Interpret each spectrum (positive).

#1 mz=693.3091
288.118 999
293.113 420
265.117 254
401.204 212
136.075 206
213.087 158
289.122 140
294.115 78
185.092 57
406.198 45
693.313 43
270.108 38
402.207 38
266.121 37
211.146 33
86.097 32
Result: C31H45N6O12+; most likely C31H44N6O12 as [M+H]+. No structure assigned. Class: Polypeptides. Retention 3.5 min.
Fragment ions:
  693.313 C31H45N6O12+ precursor
  288.118 C11H18N3O6+
  185.092 C8H13N2O3+
  136.075 C8H10NO+

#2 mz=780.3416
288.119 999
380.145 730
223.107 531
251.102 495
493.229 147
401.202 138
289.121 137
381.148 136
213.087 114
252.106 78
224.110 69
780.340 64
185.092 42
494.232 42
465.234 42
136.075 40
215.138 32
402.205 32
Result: Unknown. Retention 3.5 min.

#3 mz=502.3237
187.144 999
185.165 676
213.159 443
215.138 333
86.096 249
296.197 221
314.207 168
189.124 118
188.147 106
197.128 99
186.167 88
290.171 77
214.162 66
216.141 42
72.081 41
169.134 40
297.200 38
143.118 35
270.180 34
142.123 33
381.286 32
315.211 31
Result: C23H44N5O7+; most likely C23H43N5O7 as [M+H]+. No structure assigned. Retention 3.5 min.
Fragment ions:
  314.207 C15H28N3O4+
  296.197 C15H26N3O3+
  290.171 C12H24N3O5+
  215.138 C10H19N2O3+
  213.159 C11H21N2O2+
  197.128 C10H17N2O2+
  189.124 C8H17N2O3+
  187.144 C9H19N2O2+
  185.165 C10H21N2O+
  86.096 C5H12N+
  72.081 C4H10N+

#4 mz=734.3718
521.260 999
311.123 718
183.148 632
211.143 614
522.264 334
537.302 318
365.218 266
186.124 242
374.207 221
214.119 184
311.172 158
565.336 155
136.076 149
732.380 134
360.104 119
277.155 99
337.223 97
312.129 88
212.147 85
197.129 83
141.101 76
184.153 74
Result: C34H52N7O11+; most likely C34H51N7O11 as [M+H]+. No structure assigned. Retention 3.6 min.
Fragment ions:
  277.155 C15H21N2O3+
  214.119 C9H16N3O3+
  211.143 C11H19N2O2+
  197.129 C10H17N2O2+
  186.124 C8H16N3O2+
  183.148 C10H19N2O+
  141.101 C7H13N2O+
  136.076 C8H10NO+

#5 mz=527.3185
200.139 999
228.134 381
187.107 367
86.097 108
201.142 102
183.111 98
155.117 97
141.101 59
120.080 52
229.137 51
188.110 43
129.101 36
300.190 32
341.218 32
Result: C24H43N6O7+; most likely C24H42N6O7 as [M+H]+. No structure assigned. Retention 3.6 min.
Fragment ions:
  228.134 C10H18N3O3+
  200.139 C9H18N3O2+
  187.107 C8H15N2O3+
  155.117 C8H15N2O+
  141.101 C7H13N2O+
  120.080 C8H10N+
  86.097 C5H12N+

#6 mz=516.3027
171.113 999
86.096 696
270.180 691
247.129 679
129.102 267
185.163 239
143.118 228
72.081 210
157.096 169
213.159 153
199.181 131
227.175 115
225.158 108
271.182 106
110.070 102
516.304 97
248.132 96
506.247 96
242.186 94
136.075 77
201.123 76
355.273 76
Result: C23H42N5O8+; most likely C23H41N5O8 as [M+H]+. No structure assigned. Retention 3.6 min.
Fragment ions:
  516.304 C23H42N5O8+ precursor
  270.180 C13H24N3O3+
  247.129 C10H19N2O5+
  242.186 C12H24N3O2+
  227.175 C12H23N2O2+
  225.158 C12H21N2O2+
  213.159 C11H21N2O2+
  201.123 C9H17N2O3+
  199.181 C11H23N2O+
  185.163 C10H21N2O+
  171.113 C8H15N2O2+
  143.118 C7H15N2O+
  136.075 C8H10NO+
  110.070 C5H8N3+
  86.096 C5H12N+
  72.081 C4H10N+

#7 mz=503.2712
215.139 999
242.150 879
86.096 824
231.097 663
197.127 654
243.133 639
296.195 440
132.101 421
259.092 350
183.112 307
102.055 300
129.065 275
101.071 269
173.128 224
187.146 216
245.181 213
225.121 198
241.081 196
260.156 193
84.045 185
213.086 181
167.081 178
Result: C22H39N4O9+; most likely C22H38N4O9 as [M+H]+. No structure assigned. Retention 3.7 min.
Fragment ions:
  296.195 C15H26N3O3+
  259.092 C10H15N2O6+
  243.133 C11H19N2O4+
  242.150 C11H20N3O3+
  241.081 C10H13N2O5+
  231.097 C9H15N2O5+
  225.121 C11H17N2O3+
  215.139 C10H19N2O3+
  213.086 C9H13N2O4+
  197.127 C10H17N2O2+
  183.112 C9H15N2O2+
  173.128 C8H17N2O2+
  167.081 C8H11N2O2+
  132.101 C6H14NO2+
  129.065 C5H9N2O2+
  102.055 C4H8NO2+
  101.071 C4H9N2O+
  86.096 C5H12N+
  84.045 C4H6NO+

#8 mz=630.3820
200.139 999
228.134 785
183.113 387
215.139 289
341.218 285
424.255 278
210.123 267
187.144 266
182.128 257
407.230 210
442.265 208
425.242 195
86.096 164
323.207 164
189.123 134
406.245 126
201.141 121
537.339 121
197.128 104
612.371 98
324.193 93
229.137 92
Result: C28H52N7O9+; most likely C28H51N7O9 as [M+H]+. No structure assigned. Class: Carboxylic acids and derivatives. Retention 3.7 min.
Fragment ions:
  612.371 C28H50N7O8+
  537.339 C26H45N6O6+
  425.242 C25H33N2O4+
  228.134 C10H18N3O3+
  215.139 C10H19N2O3+
  210.123 C10H16N3O2+
  200.139 C9H18N3O2+
  197.128 C10H17N2O2+
  189.123 C8H17N2O3+
  187.144 C9H19N2O2+
  183.113 C9H15N2O2+
  182.128 C9H16N3O+
  86.096 C5H12N+

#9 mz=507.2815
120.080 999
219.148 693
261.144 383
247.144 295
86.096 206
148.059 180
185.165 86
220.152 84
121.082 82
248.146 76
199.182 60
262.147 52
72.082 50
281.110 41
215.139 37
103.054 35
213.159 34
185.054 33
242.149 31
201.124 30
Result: C25H39N4O7+; most likely C25H38N4O7 as [M+H]+. No structure assigned. Retention 3.8 min.
Possible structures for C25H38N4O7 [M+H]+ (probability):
  CC(C)CC(NC(=O)C(NC(=O)C(N)Cc1ccccc1)C(C)C)C(=O)NC(CCC(=O)O)C(=O)O (in silico): 18%
  CCC(C)C(NC(=O)C(NC(=O)C(N)Cc1ccccc1)C(C)C)C(=O)NC(CCC(=O)O)C(=O)O (in silico): 3%
  other: 79%
Fragment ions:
  261.144 C11H21N2O5+
  247.144 C14H19N2O2+
  219.148 C13H19N2O+
  199.182 C11H23N2O+
  185.165 C10H21N2O+
  120.080 C8H10N+
  86.096 C5H12N+

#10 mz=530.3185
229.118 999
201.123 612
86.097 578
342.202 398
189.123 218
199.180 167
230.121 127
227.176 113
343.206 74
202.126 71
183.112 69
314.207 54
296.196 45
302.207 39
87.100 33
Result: C24H44N5O8+; most likely C24H43N5O8 as [M+H]+. No structure assigned. Class: Polypeptides. Retention 3.9 min.
Fragment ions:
  342.202 C16H28N3O5+
  314.207 C15H28N3O4+
  296.196 C15H26N3O3+
  229.118 C10H17N2O4+
  227.176 C12H23N2O2+
  201.123 C9H17N2O3+
  199.180 C11H23N2O+
  189.123 C8H17N2O3+
  183.112 C9H15N2O2+
  86.097 C5H12N+

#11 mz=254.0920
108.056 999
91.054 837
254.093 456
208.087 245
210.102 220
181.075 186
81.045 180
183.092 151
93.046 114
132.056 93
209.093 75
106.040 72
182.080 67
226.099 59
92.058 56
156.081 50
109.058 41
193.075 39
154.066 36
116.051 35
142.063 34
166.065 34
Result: Tentative composition C14H12N3O2+. Retention 4.0 min.
Fragment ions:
  254.093 C14H12N3O2+ precursor
  226.099 C13H12N3O+
  210.102 C13H12N3+
  208.087 C13H10N3+
  183.092 C12H11N2+
  181.075 C12H9N2+
  156.081 C11H10N+
  132.056 C7H6N3+
  108.056 C5H6N3+
  106.040 C5H4N3+
  91.054 C7H7+
  81.045 C4H5N2+

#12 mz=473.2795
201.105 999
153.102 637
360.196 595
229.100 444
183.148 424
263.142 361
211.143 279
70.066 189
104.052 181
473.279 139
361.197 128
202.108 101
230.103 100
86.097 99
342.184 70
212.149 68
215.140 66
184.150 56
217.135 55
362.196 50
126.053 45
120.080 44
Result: C22H41N4O5S+; most likely C22H40N4O5S as [M+H]+. No structure assigned. Retention 4.2 min.
Possible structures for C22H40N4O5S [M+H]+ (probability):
  CCC(C)C(N)C(=O)N1CCCC1C(=O)NC(CCSC)C(=O)NC(CC(C)C)C(=O)O (in silico): 4%
  CCC(C)C(N)C(=O)N1CCCC1C(=O)NC(CCSC)C(=O)NC(C(=O)O)C(C)CC (in silico): 4%
  CCC(C)C(NC(=O)C(CCSC)NC(=O)C1CCCN1C(=O)C(N)CC(C)C)C(=O)O (in silico): 3%
  other: 89%
Fragment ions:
  473.279 C22H41N4O5S+ precursor
  362.196 C17H32NO5S+
  342.184 C16H28N3O3S+
  215.140 C10H19N2O3+
  211.143 C11H19N2O2+
  201.105 C9H17N2OS+
  183.148 C10H19N2O+
  153.102 C8H13N2O+
  120.080 C8H10N+
  104.052 C4H10NS+
  86.097 C5H12N+
  70.066 C4H8N+

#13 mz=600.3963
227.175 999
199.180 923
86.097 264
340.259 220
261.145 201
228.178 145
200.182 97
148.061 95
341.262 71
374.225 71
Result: C29H54N5O8+; most likely C29H53N5O8 as [M+H]+. No structure assigned. Retention 4.2 min.
Fragment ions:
  340.259 C18H34N3O3+
  261.145 C11H21N2O5+
  227.175 C12H23N2O2+
  199.180 C11H23N2O+
  86.097 C5H12N+

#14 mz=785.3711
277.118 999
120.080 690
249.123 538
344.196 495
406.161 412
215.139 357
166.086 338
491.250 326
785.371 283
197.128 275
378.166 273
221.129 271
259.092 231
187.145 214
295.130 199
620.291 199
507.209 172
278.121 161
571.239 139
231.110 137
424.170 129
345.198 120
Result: C38H53N6O12+; most likely C38H52N6O12 as [M+H]+. No structure assigned. Retention 4.2 min.
Possible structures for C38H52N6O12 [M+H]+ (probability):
  CCC(C)C(N)C(=O)NC(C(=O)NC(Cc1ccccc1)C(=O)NC(CCC(=O)O)C(=O)NC(CCC(=O)O)C(=O)NC(Cc1ccccc1)C(=O)O)C(C)O (in silico): 14%
  CC(C)CC(N)C(=O)NC(C(=O)NC(Cc1ccccc1)C(=O)NC(CCC(=O)O)C(=O)NC(CCC(=O)O)C(=O)NC(Cc1ccccc1)C(=O)O)C(C)O (in silico): 5%
  other: 81%
Fragment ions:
  785.371 C38H53N6O12+ precursor
  344.196 C19H26N3O3+
  249.123 C13H17N2O3+
  221.129 C12H17N2O2+
  215.139 C10H19N2O3+
  197.128 C10H17N2O2+
  187.145 C9H19N2O2+
  166.086 C9H12NO2+
  120.080 C8H10N+

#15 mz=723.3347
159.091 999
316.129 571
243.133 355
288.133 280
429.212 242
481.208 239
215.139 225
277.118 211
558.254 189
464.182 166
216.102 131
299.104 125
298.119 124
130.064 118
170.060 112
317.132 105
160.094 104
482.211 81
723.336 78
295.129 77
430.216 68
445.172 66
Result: C36H47N6O10+; most likely C36H46N6O10 as [M+H]+. No structure assigned. Retention 4.5 min.
Possible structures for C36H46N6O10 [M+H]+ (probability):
  CCC(C)C(N)C(=O)NC(CCC(=O)O)C(=O)NC(Cc1c[nH]c2ccccc12)C(=O)NC(CCC(=O)O)C(=O)NC(Cc1ccccc1)C(=O)O: 45%
  CC(C)CC(N)C(=O)NC(CCC(=O)O)C(=O)NC(Cc1c[nH]c2ccccc12)C(=O)NC(CCC(=O)O)C(=O)NC(Cc1ccccc1)C(=O)O (in silico): 3%
  other: 52%
Fragment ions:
  723.336 C36H47N6O10+ precursor
  464.182 C25H26N3O6+
  316.129 C16H18N3O4+
  298.119 C16H16N3O3+
  288.133 C15H18N3O3+
  216.102 C13H14NO2+
  215.139 C10H19N2O3+
  170.060 C11H8NO+
  159.091 C10H11N2+
  130.064 C9H8N+

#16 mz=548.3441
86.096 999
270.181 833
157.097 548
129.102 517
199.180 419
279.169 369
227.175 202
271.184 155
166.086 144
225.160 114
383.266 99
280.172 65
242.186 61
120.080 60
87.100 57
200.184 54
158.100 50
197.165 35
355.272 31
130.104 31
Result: C28H46N5O6+; most likely C28H45N5O6 as [M+H]+. No structure assigned. Retention 4.5 min.
Fragment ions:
  279.169 C15H23N2O3+
  270.181 C13H24N3O3+
  242.186 C12H24N3O2+
  227.175 C12H23N2O2+
  225.160 C12H21N2O2+
  199.180 C11H23N2O+
  166.086 C9H12NO2+
  157.097 C7H13N2O2+
  120.080 C8H10N+
  86.096 C5H12N+

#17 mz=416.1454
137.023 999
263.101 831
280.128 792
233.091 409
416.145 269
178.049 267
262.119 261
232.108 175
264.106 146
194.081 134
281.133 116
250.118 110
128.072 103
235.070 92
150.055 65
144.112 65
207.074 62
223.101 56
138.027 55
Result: C20H22N3O7+; most likely C20H21N3O7 as [M+H]+. No structure assigned. Retention 4.7 min.
Possible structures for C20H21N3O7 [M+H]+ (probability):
  O=C(NCCCNC(=O)C1COC(c2cccc(O)c2O)=N1)c1cccc(O)c1O (in silico): 14%
  other: 86%
Fragment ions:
  416.145 C20H22N3O7+ precursor
  280.128 C13H18N3O4+
  263.101 C13H15N2O4+
  250.118 C12H16N3O3+
  235.070 C11H11N2O4+
  233.091 C12H13N2O3+
  232.108 C12H14N3O2+
  194.081 C10H12NO3+
  178.049 C9H8NO3+
  150.055 C8H8NO2+
  144.112 C6H14N3O+
  137.023 C7H5O3+

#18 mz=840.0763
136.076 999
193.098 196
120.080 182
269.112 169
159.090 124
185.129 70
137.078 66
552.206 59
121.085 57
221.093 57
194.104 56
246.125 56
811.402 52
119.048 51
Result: Unassigned. Retention 4.8 min.

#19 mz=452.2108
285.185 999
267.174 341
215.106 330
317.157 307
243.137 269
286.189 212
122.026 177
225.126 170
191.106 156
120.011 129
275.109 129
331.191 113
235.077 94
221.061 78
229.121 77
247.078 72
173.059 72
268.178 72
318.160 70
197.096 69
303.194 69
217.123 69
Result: C23H34NO6S+; most likely C23H33NO6S as [M+H]+. No structure assigned. Retention 4.8 min.
Fragment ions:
  317.157 C19H25O2S+
  303.194 C19H27O3+
  285.185 C19H25O2+
  275.109 C16H19O2S+
  267.174 C19H23O+
  247.078 C14H15O2S+
  243.137 C16H19O2+
  235.077 C13H15O2S+
  229.121 C15H17O2+
  225.126 C16H17O+
  221.061 C12H13O2S+
  217.123 C14H17O2+
  215.106 C14H15O2+
  197.096 C14H13O+
  191.106 C12H15O2+
  173.059 C11H9O2+
  122.026 C3H8NO2S+
  120.011 C3H6NO2S+

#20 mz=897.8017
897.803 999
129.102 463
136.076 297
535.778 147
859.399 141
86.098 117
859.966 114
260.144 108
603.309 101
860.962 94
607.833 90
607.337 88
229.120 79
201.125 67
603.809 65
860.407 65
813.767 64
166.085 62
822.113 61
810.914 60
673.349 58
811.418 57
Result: No annotation. Retention 5.3 min.

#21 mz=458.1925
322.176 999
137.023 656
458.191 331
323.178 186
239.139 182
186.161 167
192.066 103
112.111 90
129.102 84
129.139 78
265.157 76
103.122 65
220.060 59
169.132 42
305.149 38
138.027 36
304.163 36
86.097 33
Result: C23H28N3O7+; most likely C23H27N3O7 as [M+H]+. No structure assigned. Retention 5.3 min.
Possible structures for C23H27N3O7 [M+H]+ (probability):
  CC1OC(c2cccc(O)c2O)=NC1C(=O)NCCCCCNC(=O)c1cccc(O)c1O (in silico): 21%
  other: 79%
Fragment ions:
  458.191 C23H28N3O7+ precursor
  322.176 C16H24N3O4+
  265.157 C19H21O+
  239.139 C12H19N2O3+
  220.060 C11H10NO4+
  192.066 C10H10NO3+
  169.132 C9H17N2O+
  137.023 C7H5O3+
  129.139 C7H17N2+
  112.111 C7H14N+
  103.122 C5H15N2+

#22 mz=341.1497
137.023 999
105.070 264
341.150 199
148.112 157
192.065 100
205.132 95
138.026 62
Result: C19H21N2O4+; most likely C19H20N2O4 as [M+H]+. No structure assigned. Retention 5.8 min.
Fragment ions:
  341.150 C19H21N2O4+ precursor
  205.132 C12H17N2O+
  192.065 C10H10NO3+
  148.112 C10H14N+
  137.023 C7H5O3+
  105.070 C8H9+

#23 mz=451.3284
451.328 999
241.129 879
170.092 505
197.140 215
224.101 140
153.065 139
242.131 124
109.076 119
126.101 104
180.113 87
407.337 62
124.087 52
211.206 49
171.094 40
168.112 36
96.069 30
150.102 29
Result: C24H43N4O4+; most likely C24H42N4O4 as [M+H]+. No structure assigned. Retention 6.1 min.
Possible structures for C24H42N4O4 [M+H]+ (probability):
  CCCCCCCCCCCCCC(=O)NCCC(=O)NC(Cc1cncn1C)C(=O)O (in silico): 22%
  other: 78%
Fragment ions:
  451.328 C24H43N4O4+ precursor
  407.337 C23H43N4O2+
  241.129 C10H17N4O3+
  224.101 C10H14N3O3+
  211.206 C14H27O+
  197.140 C9H17N4O+
  180.113 C9H14N3O+
  170.092 C7H12N3O2+
  168.112 C8H14N3O+
  153.065 C7H9N2O2+
  126.101 C6H12N3+
  124.087 C6H10N3+
  109.076 C6H9N2+

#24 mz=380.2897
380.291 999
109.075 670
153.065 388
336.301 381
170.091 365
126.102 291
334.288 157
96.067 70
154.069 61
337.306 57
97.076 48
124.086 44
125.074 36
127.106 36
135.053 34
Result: C21H38N3O3+; most likely C21H37N3O3 as [M+H]+. No structure assigned. Retention 6.2 min.
Possible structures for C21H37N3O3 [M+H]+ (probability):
  CCCCCCCCCCCCCC(=O)NC(Cc1cncn1C)C(=O)O (in silico): 22%
  other: 78%
Fragment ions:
  380.291 C21H38N3O3+ precursor
  336.301 C20H38N3O+
  170.091 C7H12N3O2+
  153.065 C7H9N2O2+
  126.102 C6H12N3+
  124.086 C6H10N3+
  109.075 C6H9N2+
  97.076 C5H9N2+

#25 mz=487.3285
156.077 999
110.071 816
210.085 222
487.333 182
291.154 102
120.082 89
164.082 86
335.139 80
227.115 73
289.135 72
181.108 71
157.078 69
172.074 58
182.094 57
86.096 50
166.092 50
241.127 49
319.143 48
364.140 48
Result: C27H43N4O4+; most likely C27H42N4O4 as [M+H]+. No structure assigned. Class: Peptidomimetics. Retention 6.2 min.
Fragment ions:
  241.127 C10H17N4O3+
  210.085 C9H12N3O3+
  181.108 C8H13N4O+
  156.077 C6H10N3O2+
  120.082 C8H10N+
  110.071 C5H8N3+
  86.096 C5H12N+

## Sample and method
Source given for the study: food metagenome
Mass spectrometer: maXis
Extract: ethanol
Method: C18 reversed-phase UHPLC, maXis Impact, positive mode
Material: turkey
Data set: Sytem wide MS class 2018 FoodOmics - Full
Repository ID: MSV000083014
